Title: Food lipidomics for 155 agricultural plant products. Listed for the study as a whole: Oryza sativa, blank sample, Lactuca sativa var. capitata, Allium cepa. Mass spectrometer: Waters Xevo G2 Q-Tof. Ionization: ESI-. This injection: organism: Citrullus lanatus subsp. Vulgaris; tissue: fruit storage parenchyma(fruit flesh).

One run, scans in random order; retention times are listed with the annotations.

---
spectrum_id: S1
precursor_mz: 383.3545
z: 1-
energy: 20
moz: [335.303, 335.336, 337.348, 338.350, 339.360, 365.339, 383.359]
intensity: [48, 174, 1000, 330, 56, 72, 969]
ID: [M-H]-, C24H48O3, CCCCCCCCCCCCCCCCCCCCCCC(O)C(=O)O, 2-Hydroxylignoceric acid [level 2] In shorthand, FA 24:0;O. Branching and double-bond position are not determined by this spectrum. Belongs to Lipids and lipid-like molecules / Fatty Acyls. Elutes at 239 s.
Peak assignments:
  337.348: C23H45O- loss of CH2O2

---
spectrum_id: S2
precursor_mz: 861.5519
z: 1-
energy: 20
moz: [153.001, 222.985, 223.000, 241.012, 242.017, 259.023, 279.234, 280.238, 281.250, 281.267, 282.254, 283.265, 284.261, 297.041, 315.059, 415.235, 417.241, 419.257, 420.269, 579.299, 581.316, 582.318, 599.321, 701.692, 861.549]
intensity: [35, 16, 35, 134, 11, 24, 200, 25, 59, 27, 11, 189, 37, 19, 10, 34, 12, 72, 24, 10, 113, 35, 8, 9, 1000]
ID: Fragments are those of a phosphatidylinositol. Mass fits PI 18:0_18:2, C45H83O13P, as [M-H]-. Elutes at 242 s.
Peak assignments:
  861.549: C45H82O13P- precursor
  599.321: C27H52O12P-
  420.269: C28H36O3-•
  419.257: C21H40O6P-
  417.241: C21H38O6P-
  415.235: C21H35O8-
  297.041: C16H9O6-
  283.265: C18H35O2-
  281.250: C18H33O2-
  279.234: C18H31O2-
  259.023: C6H12O9P-
  241.012: C6H10O8P-
  223.000: C6H8O7P-
  222.985: C2H8O10P-

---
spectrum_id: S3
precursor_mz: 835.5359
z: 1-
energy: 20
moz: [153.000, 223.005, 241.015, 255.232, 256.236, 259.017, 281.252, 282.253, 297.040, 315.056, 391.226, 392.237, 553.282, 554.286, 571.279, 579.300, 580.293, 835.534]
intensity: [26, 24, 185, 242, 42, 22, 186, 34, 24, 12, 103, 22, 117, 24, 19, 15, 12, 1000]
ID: Likely formula C43H81O13P ([M-H]-, ion C43H80O13P-). Likely class: Glycerophospholipids. (p = 0.99). Elutes at 236 s.
Peak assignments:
  835.534: C43H80O13P- precursor
  553.282: C25H46O11P-
  259.017: C13H8O4P-
  255.232: C16H31O2-

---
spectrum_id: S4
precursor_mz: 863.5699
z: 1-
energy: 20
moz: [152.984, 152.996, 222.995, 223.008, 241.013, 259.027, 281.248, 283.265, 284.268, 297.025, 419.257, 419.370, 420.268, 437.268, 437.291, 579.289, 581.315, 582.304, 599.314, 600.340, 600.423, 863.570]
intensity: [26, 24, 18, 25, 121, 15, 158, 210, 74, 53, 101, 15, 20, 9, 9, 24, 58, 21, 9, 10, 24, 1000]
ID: Fragments are those of a phosphatidylinositol. Mass fits PI 18:0_18:1, C45H85O13P, as [M-H]-. Double-bond positions are not determined. Elutes at 256 s.
Peak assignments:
  863.570: C45H84O13P- precursor
  600.423: C33H60O9-•
  437.291: C25H41O6-
  419.370: C31H47-
  283.265: C18H35O2-
  281.248: C18H33O2-
  259.027: C13H7O6-
  152.996: C3H6O5P-

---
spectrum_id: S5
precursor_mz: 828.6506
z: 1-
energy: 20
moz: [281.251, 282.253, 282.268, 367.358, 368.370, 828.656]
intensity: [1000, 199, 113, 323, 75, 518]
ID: C47H92NO8P, seen as [M-H]-: PE 18:1_24:0. Compound class: phosphatidylethanolamine. Elutes at 382 s.
Peak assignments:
  828.656: C47H91NO8P- precursor
  367.358: C24H47O2-

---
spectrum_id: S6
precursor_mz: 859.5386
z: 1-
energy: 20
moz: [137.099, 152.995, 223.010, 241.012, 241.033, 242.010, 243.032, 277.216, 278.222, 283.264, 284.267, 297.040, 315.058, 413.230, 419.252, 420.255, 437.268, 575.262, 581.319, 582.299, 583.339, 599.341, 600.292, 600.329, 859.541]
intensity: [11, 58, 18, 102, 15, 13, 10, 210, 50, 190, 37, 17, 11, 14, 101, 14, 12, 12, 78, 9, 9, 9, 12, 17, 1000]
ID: Fragments are those of a phosphatidylinositol. Mass fits PI 18:0_18:3, C45H81O13P, as [M-H]-. Chain lengths come from the fragments; sn-positions and double-bond positions are open. Elutes at 231 s.
Peak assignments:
  859.541: C45H80O13P- precursor
  583.339: C31H52O8P-
  575.262: C27H44O11P-
  283.264: C18H35O2-
  277.216: C18H29O2-
  241.012: C6H10O8P-
  223.010: C6H7O9-
  152.995: C3H6O5P-
